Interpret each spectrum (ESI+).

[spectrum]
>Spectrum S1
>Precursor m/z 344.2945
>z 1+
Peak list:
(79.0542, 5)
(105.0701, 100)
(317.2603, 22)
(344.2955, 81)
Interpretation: The ion is C23H38NO+. Estimated probability 0.98. RT 993 s.
Peaks:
- 344.2955 = precursor
- 105.0701 = C8H9+
- 79.0542 = C6H7+

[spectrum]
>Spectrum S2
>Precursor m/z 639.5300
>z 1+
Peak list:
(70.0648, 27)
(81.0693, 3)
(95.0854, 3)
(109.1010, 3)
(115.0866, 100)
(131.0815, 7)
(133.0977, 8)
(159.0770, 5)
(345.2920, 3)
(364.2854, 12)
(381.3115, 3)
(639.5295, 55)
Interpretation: C37H71N2O6+; most likely C37H70N2O6 as [M+H]+. No structure assigned. Estimated probability 0.91. RT 1082 s.
Peaks:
- 639.5295 = precursor
- 364.2854 = C22H38NO3+
- 159.0770 = C6H11N2O3+
- 133.0977 = C5H13N2O2+
- 131.0815 = C5H11N2O2+
- 115.0866 = C5H11N2O+
- 70.0648 = C4H8N+

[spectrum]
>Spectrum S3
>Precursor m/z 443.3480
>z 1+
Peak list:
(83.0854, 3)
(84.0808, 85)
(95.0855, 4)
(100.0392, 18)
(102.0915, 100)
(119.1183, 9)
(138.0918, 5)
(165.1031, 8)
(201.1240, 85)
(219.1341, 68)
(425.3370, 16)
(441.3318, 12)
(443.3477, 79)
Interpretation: C24H47N2O5+; most likely C24H46N2O5 as [M+H]+. No structure assigned. Estimated probability 0.72. RT 828 s.
Peaks:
- 443.3477 = precursor
- 425.3370 = C24H45N2O4+ (loss of H2O)
- 219.1341 = C9H19N2O4+
- 138.0918 = C8H12NO+
- 119.1183 = C5H15N2O+
- 102.0915 = C5H12NO+
- 100.0392 = C4H6NO2+
- 84.0808 = C5H10N+

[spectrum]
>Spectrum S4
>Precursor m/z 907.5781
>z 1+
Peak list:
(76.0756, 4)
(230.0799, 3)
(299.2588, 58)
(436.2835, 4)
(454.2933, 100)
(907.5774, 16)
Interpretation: The ion is C42H89N2O14P2+. Class: Glycerophospholipids. Estimated probability 0.90. RT 728 s.
Peaks:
- 907.5774 = precursor
- 299.2588 = C18H35O3+

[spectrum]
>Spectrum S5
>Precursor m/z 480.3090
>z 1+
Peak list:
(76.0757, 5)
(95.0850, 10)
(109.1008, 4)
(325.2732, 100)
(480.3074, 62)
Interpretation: The ion is C23H47NO7P+. Class: Glycerophospholipids. Estimated probability 1.00. RT 747 s.
Peaks:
- 480.3074 = precursor
- 325.2732 = C20H37O3+
- 109.1008 = C8H13+
- 95.0850 = C7H11+
- 76.0757 = C3H10NO+

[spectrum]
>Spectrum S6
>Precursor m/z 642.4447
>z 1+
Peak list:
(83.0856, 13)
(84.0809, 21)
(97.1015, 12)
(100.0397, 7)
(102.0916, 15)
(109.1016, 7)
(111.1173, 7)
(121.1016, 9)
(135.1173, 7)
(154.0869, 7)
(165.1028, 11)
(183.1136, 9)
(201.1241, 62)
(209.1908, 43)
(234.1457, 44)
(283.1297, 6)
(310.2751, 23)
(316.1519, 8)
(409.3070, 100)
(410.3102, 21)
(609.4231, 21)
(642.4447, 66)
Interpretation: C32H60N5O8+; most likely C32H59N5O8 as [M+H]+. No structure assigned. Estimated probability 0.92. RT 722 s.
Ranked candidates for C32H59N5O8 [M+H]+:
- CC(C)CCCCCCCCC=CC(=O)N(O)CCCCCNC(=O)CCC(=O)N(O)CCCCCNC(=O)CCC(=O)NO (in silico): 0.08
- CCCCCCCCCCCC=CC(=O)N(O)CCCCCNC(=O)CCC(=O)N(O)CCCCCNC(=O)CCC(=O)NO (in silico): 0.05
- not listed: 0.87
Peaks:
- 642.4447 = precursor
- 409.3070 = C23H41N2O4+
- 310.2751 = C19H36NO2+
- 283.1297 = C13H19N2O5+
- 234.1457 = C9H20N3O4+
- 209.1908 = C14H25O+
- 183.1136 = C9H15N2O2+
- 154.0869 = C8H12NO2+
- 135.1173 = C10H15+
- 121.1016 = C9H13+
- 111.1173 = C8H15+
- 109.1016 = C8H13+
- 102.0916 = C5H12NO+
- 100.0397 = C4H6NO2+
- 97.1015 = C7H13+
- 84.0809 = C5H10N+
- 83.0856 = C6H11+

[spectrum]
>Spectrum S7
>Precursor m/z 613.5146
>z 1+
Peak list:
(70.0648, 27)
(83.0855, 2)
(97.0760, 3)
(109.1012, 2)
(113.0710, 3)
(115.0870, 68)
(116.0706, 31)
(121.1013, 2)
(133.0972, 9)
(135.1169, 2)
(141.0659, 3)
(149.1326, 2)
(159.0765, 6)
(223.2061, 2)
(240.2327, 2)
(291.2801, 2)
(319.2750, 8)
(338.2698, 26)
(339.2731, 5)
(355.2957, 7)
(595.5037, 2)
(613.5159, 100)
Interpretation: C35H69N2O6+; most likely C35H68N2O6 as [M+H]+. No structure assigned. Class: Carboxylic acids and derivatives. Estimated probability 0.99. RT 1031 s.
Ranked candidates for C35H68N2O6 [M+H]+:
- CC(C)CCCCCCCCCC(O)CC(=O)OC(CCCCCCCCCC(C)C)CC(=O)NC(CCCN)C(=O)O (in silico): 0.17
- not listed: 0.83
Peaks:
- 613.5159 = precursor
- 355.2957 = C20H39N2O3+
- 338.2698 = C20H36NO3+
- 319.2750 = C20H35N2O+
- 159.0765 = C6H11N2O3+
- 141.0659 = C6H9N2O2+
- 133.0972 = C5H13N2O2+
- 116.0706 = C5H10NO2+
- 115.0870 = C5H11N2O+
- 113.0710 = C5H9N2O+
- 97.0760 = C5H9N2+
- 70.0648 = C4H8N+

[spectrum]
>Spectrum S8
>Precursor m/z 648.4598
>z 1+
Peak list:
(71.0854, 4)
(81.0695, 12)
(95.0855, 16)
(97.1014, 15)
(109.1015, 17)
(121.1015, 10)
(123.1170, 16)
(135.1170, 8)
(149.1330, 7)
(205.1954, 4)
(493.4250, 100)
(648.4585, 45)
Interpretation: The ion is C34H67NO8P+. Class: Glycerophospholipids. Estimated probability 0.99. RT 1141 s.
Peaks:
- 648.4585 = precursor
- 493.4250 = C31H57O4+
- 149.1330 = C11H17+
- 135.1170 = C10H15+
- 123.1170 = C9H15+
- 121.1015 = C9H13+
- 109.1015 = C8H13+
- 97.1014 = C7H13+
- 95.0855 = C7H11+
- 81.0695 = C6H9+
- 71.0854 = C5H11+

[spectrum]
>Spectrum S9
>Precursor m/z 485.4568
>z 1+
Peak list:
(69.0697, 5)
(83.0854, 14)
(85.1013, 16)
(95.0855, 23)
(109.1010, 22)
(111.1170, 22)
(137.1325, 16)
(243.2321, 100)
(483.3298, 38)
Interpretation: The ion is C30H61O4+. Estimated probability 0.99. RT 950 s.
Peaks:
- 243.2321 = C15H31O2+
- 137.1325 = C10H17+
- 111.1170 = C8H15+
- 109.1010 = C8H13+
- 95.0855 = C7H11+
- 85.1013 = C6H13+
- 83.0854 = C6H11+
- 69.0697 = C5H9+

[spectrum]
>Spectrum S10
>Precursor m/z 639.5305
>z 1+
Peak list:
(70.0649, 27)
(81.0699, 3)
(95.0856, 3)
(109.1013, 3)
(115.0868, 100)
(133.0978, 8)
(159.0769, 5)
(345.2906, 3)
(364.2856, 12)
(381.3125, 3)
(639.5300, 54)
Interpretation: C37H71N2O6+; most likely C37H70N2O6 as [M+H]+. No structure assigned. Estimated probability 0.92. RT 1134 s.
Peaks:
- 639.5300 = precursor
- 364.2856 = C22H38NO3+
- 159.0769 = C6H11N2O3+
- 133.0978 = C5H13N2O2+
- 115.0868 = C5H11N2O+
- 70.0649 = C4H8N+

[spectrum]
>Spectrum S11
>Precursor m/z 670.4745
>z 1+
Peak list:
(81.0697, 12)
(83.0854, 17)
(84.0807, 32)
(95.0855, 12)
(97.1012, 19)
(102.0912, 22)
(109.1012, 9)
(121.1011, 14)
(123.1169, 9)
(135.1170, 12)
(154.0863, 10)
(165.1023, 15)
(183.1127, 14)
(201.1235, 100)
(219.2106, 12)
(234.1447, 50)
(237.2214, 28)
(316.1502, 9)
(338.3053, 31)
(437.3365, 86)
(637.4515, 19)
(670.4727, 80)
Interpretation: C34H64N5O8+; most likely C34H63N5O8 as [M+H]+. No structure assigned. Class: Fatty Acyls. Estimated probability 0.94. RT 785 s.
Ranked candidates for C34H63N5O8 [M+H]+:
- CCCCCCCCCCCCCC=CC(=O)N(O)CCCCCNC(=O)CCC(=O)N(O)CCCCCNC(=O)CCC(=O)NO (in silico): 0.16
- CC(C)CCCCCCCCCCC=CC(=O)N(O)CCCCCNC(=O)CCC(=O)N(O)CCCCCNC(=O)CCC(=O)NO (in silico): 0.03
- not listed: 0.81
Peaks:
- 670.4727 = precursor
- 437.3365 = C25H45N2O4+
- 338.3053 = C21H40NO2+
- 316.1502 = C13H22N3O6+
- 237.2214 = C16H29O+
- 234.1447 = C9H20N3O4+
- 219.2106 = C16H27+
- 183.1127 = C9H15N2O2+
- 154.0863 = C8H12NO2+
- 135.1170 = C10H15+
- 123.1169 = C9H15+
- 121.1011 = C9H13+
- 109.1012 = C8H13+
- 102.0912 = C5H12NO+
- 97.1012 = C7H13+
- 95.0855 = C7H11+
- 84.0807 = C5H10N+
- 83.0854 = C6H11+
- 81.0697 = C6H9+

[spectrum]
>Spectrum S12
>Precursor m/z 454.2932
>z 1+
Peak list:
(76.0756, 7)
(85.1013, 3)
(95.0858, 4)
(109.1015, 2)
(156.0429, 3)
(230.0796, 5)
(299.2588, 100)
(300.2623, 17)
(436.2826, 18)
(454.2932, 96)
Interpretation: The ion is C21H45NO7P+. Class: Glycerophospholipids. Estimated probability 0.98. RT 725 s.
Peaks:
- 454.2932 = precursor
- 436.2826 = C21H43NO6P+ (loss of H2O)
- 299.2588 = C18H35O3+
- 76.0756 = C3H10NO+

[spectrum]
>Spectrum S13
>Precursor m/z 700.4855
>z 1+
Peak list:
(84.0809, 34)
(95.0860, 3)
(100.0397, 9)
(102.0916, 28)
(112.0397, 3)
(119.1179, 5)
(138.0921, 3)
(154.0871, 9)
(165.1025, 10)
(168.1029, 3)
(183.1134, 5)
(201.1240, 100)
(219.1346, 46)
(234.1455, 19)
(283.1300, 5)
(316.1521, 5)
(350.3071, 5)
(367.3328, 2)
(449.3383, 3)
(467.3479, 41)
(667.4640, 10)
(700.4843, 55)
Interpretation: C35H66N5O9+; most likely C35H65N5O9 as [M+H]+. No structure assigned. Class: Fatty Acyls. Estimated probability 0.96. RT 726 s.
Peaks:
- 700.4843 = precursor
- 467.3479 = C26H47N2O5+
- 350.3071 = C22H40NO2+
- 283.1300 = C13H19N2O5+
- 234.1455 = C9H20N3O4+
- 219.1346 = C9H19N2O4+
- 183.1134 = C9H15N2O2+
- 154.0871 = C8H12NO2+
- 119.1179 = C5H15N2O+
- 102.0916 = C5H12NO+
- 100.0397 = C4H6NO2+
- 84.0809 = C5H10N+

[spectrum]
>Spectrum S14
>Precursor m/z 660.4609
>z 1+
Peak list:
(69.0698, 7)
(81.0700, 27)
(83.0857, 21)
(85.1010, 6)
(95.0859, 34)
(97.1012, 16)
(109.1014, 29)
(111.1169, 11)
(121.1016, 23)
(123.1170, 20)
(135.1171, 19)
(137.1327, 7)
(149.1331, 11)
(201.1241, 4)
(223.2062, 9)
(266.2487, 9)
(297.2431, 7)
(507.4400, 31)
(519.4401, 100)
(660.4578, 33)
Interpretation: Level 3: PE 30:2 | C35H66NO8P | [M+H]+. Sum composition; the individual chains are not resolved. RT 1166 s.
Peaks:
- 660.4578 = precursor
- 519.4401 = C33H59O4+
- 507.4400 = C32H59O4+
- 297.2431 = C18H33O3+
- 266.2487 = C17H32NO+
- 223.2062 = C15H27O+
- 149.1331 = C11H17+
- 137.1327 = C10H17+
- 135.1171 = C10H15+
- 123.1170 = C9H15+
- 121.1016 = C9H13+
- 111.1169 = C8H15+
- 109.1014 = C8H13+
- 97.1012 = C7H13+
- 95.0859 = C7H11+
- 85.1010 = C6H13+
- 83.0857 = C6H11+
- 81.0700 = C6H9+
- 69.0698 = C5H9+

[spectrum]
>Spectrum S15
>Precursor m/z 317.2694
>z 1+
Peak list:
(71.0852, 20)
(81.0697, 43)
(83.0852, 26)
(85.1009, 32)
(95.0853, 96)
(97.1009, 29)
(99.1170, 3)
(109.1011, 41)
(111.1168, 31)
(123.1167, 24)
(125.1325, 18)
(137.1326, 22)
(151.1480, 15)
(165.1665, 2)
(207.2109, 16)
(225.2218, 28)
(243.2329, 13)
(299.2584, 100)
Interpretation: Lipid MG 15:0 (C18H36O4, [M+H]+); chains and positions are not fixed. Estimated probability 0.97. RT 882 s.
Peaks:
- 299.2584 = C18H35O3+ (loss of H2O)
- 243.2329 = C15H31O2+ (loss of C3H6O2)
- 225.2218 = C15H29O+ (loss of C3H8O3)
- 207.2109 = C15H27+
- 151.1480 = C11H19+
- 137.1326 = C10H17+
- 125.1325 = C9H17+
- 123.1167 = C9H15+
- 111.1168 = C8H15+
- 109.1011 = C8H13+
- 97.1009 = C7H13+
- 95.0853 = C7H11+
- 85.1009 = C6H13+
- 83.0852 = C6H11+
- 81.0697 = C6H9+
- 71.0852 = C5H11+

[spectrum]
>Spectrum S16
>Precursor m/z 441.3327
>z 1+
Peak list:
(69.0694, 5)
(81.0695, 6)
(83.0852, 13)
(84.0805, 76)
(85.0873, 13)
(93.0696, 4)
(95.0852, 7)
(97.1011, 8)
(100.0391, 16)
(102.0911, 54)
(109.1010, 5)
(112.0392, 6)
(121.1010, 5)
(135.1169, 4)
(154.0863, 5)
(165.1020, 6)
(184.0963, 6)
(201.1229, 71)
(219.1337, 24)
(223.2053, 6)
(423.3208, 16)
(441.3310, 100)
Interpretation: Formula only (level 4): ion C24H45N2O5+; adduct uncertain. RT 811 s.
Peaks:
- 441.3310 = precursor
- 423.3208 = C24H43N2O4+ (loss of H2O)
- 223.2053 = C15H27O+
- 219.1337 = C9H19N2O4+
- 184.0963 = C9H14NO3+
- 154.0863 = C8H12NO2+
- 135.1169 = C10H15+
- 121.1010 = C9H13+
- 112.0392 = C5H6NO2+
- 109.1010 = C8H13+
- 102.0911 = C5H12NO+
- 100.0391 = C4H6NO2+
- 97.1011 = C7H13+
- 95.0852 = C7H11+
- 93.0696 = C7H9+
- 84.0805 = C5H10N+
- 83.0852 = C6H11+
- 81.0695 = C6H9+
- 69.0694 = C5H9+

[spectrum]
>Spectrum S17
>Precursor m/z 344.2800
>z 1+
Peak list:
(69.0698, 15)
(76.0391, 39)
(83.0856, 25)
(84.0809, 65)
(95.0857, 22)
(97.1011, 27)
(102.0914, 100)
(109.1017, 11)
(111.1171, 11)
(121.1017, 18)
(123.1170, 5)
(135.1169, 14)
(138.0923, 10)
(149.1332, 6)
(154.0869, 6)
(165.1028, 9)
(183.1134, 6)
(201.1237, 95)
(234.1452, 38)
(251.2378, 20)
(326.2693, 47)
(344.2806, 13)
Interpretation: The ion is C19H38NO4+. Class: Carboxylic acids and derivatives. Estimated probability 0.99. RT 824 s.
Peaks:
- 344.2806 = precursor
- 326.2693 = C19H36NO3+ (loss of H2O)
- 251.2378 = C17H31O+ (loss of C2H7NO3)
- 154.0869 = C8H12NO2+
- 149.1332 = C11H17+
- 138.0923 = C8H12NO+
- 135.1169 = C10H15+
- 123.1170 = C9H15+
- 121.1017 = C9H13+
- 111.1171 = C8H15+
- 109.1017 = C8H13+
- 102.0914 = C5H12NO+
- 97.1011 = C7H13+
- 95.0857 = C7H11+
- 84.0809 = C5H10N+
- 83.0856 = C6H11+
- 76.0391 = C2H6NO2+
- 69.0698 = C5H9+

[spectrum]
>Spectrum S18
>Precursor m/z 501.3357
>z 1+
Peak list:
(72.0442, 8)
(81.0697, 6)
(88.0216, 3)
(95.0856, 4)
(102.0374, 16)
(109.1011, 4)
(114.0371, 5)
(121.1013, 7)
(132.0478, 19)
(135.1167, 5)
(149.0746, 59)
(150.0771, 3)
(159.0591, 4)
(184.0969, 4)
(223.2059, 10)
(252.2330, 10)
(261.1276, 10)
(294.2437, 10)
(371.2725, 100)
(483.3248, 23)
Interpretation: C26H49N2O5S+; most likely C26H48N2O5S as [M+H]+. No structure assigned. Class: Fatty Acyls. Estimated probability 0.98. RT 853 s.
Ranked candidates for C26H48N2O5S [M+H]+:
- CCCCCC=CCCCCCCCC(=O)SCCNC(=O)CCNC(=O)C(O)C(C)(C)CO (in silico): 0.10
- not listed: 0.90
Peaks:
- 483.3248 = C26H47N2O4S+ (loss of H2O)
- 371.2725 = C20H39N2O2S+
- 294.2437 = C18H32NO2+
- 252.2330 = C16H30NO+
- 223.2059 = C15H27O+
- 159.0591 = C6H11N2OS+
- 149.0746 = C5H13N2OS+
- 135.1167 = C10H15+
- 132.0478 = C5H10NOS+
- 121.1013 = C9H13+
- 114.0371 = C5H8NS+
- 102.0374 = C4H8NS+
- 95.0856 = C7H11+
- 81.0697 = C6H9+
- 72.0442 = C3H6NO+

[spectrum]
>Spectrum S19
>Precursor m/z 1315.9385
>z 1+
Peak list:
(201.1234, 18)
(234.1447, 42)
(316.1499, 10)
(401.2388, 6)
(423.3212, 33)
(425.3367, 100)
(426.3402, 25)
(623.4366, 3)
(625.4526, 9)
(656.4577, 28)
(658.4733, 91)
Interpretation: The ion is C66H127N10O16+. Class: Fatty Acyls. Estimated probability 0.95. RT 769 s.

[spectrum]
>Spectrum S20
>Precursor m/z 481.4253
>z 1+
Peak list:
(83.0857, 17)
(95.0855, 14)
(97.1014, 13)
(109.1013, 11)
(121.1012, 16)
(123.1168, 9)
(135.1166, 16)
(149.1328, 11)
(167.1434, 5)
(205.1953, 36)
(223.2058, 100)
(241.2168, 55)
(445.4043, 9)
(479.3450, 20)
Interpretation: The ion is C30H57O4+. Estimated probability 0.94. RT 892 s.
Peaks:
- 445.4043 = C30H53O2+ (loss of 2 H2O)
- 241.2168 = C15H29O2+
- 223.2058 = C15H27O+
- 205.1953 = C15H25+
- 167.1434 = C11H19O+
- 149.1328 = C11H17+
- 135.1166 = C10H15+
- 123.1168 = C9H15+
- 121.1012 = C9H13+
- 109.1013 = C8H13+
- 97.1014 = C7H13+
- 95.0855 = C7H11+
- 83.0857 = C6H11+

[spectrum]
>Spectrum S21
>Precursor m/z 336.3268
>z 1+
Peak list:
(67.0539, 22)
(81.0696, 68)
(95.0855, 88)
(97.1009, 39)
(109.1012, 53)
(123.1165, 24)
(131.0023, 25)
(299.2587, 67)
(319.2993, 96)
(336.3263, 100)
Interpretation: The ion is C22H42NO+. Estimated probability 0.92. RT 893 s.
Peaks:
- 336.3263 = precursor
- 319.2993 = C22H39O+ (loss of NH3)
- 123.1165 = C9H15+
- 109.1012 = C8H13+
- 97.1009 = C7H13+
- 95.0855 = C7H11+
- 81.0696 = C6H9+
- 67.0539 = C5H7+

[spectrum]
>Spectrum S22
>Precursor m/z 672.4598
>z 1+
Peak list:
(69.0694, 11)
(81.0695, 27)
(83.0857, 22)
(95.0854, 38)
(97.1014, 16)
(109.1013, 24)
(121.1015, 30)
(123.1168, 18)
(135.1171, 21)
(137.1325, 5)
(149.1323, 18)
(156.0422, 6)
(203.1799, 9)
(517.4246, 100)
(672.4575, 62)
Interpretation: The ion is C36H67NO8P+. Class: Glycerophospholipids. Estimated probability 0.94. RT 1125 s.
Peaks:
- 672.4575 = precursor
- 517.4246 = C33H57O4+
- 203.1799 = C15H23+
- 156.0422 = C3H11NO4P+
- 149.1323 = C11H17+
- 137.1325 = C10H17+
- 135.1171 = C10H15+
- 123.1168 = C9H15+
- 121.1015 = C9H13+
- 109.1013 = C8H13+
- 97.1014 = C7H13+
- 95.0854 = C7H11+
- 83.0857 = C6H11+
- 81.0695 = C6H9+
- 69.0694 = C5H9+

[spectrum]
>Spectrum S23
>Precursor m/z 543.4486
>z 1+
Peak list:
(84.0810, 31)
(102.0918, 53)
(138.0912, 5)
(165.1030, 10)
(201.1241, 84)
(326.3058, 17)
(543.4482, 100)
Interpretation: C29H59N4O5+; most likely C29H58N4O5 as [M+H]+. No structure assigned. Class: Fatty Acyls. Estimated probability 0.94. RT 725 s.
Ranked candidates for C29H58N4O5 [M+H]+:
- CC(C)CCCCCCCCCCCC(=O)N(O)CCCCCNC(=O)CCC(=O)N(O)CCCCCN (in silico): 0.16
- CCCCCCCCCCCCCCC(=O)N(O)CCCCCNC(=O)CCC(=O)N(O)CCCCCN (in silico): 0.03
- not listed: 0.81
Peaks:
- 543.4482 = precursor
- 326.3058 = C20H40NO2+
- 138.0912 = C8H12NO+
- 102.0918 = C5H12NO+
- 84.0810 = C5H10N+

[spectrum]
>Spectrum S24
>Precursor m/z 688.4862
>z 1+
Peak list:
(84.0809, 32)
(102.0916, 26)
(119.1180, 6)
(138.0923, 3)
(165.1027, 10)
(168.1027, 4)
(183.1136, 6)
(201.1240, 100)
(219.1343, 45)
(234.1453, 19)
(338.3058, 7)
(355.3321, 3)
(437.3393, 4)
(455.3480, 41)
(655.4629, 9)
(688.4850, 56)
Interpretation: C34H66N5O9+; most likely C34H65N5O9 as [M+H]+. No structure assigned. Class: Fatty Acyls. Estimated probability 0.95. RT 733 s.
Ranked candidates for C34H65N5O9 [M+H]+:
- O=C(CCC(=O)NCCCCCN(O)C(=O)CCC(=O)NCCCCCN(O)C(=O)CCCCCCCCCCCCCCCO)NO (in silico): 0.11
- not listed: 0.89
Peaks:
- 688.4850 = precursor
- 455.3480 = C25H47N2O5+
- 437.3393 = C25H45N2O4+
- 338.3058 = C21H40NO2+
- 234.1453 = C9H20N3O4+
- 219.1343 = C9H19N2O4+
- 183.1136 = C9H15N2O2+
- 119.1180 = C5H15N2O+
- 102.0916 = C5H12NO+
- 84.0809 = C5H10N+

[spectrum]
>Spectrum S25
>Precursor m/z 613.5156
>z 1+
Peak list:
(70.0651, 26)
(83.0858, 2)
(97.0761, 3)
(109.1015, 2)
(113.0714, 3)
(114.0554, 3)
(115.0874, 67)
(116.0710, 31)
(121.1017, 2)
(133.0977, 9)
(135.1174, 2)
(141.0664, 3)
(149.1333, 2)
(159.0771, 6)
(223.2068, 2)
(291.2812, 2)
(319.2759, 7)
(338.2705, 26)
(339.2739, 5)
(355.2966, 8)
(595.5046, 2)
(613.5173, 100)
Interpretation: C35H69N2O6+; most likely C35H68N2O6 as [M+H]+. No structure assigned. Class: Carboxylic acids and derivatives. Estimated probability 0.99. RT 1100 s.
Ranked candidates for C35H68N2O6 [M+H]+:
- CC(C)CCCCCCCCCC(O)CC(=O)OC(CCCCCCCCCC(C)C)CC(=O)NC(CCCN)C(=O)O (in silico): 0.17
- not listed: 0.83
Peaks:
- 613.5173 = precursor
- 355.2966 = C20H39N2O3+
- 338.2705 = C20H36NO3+
- 319.2759 = C20H35N2O+
- 159.0771 = C6H11N2O3+
- 141.0664 = C6H9N2O2+
- 133.0977 = C5H13N2O2+
- 116.0710 = C5H10NO2+
- 115.0874 = C5H11N2O+
- 114.0554 = C5H8NO2+
- 113.0714 = C5H9N2O+
- 97.0761 = C5H9N2+
- 70.0651 = C4H8N+

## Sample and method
Organism or sample type: Tenacibaculum
Acquired on: impact II
Strain: Cn-5-34
Medium: agar
Extract: Lyophilized
Title: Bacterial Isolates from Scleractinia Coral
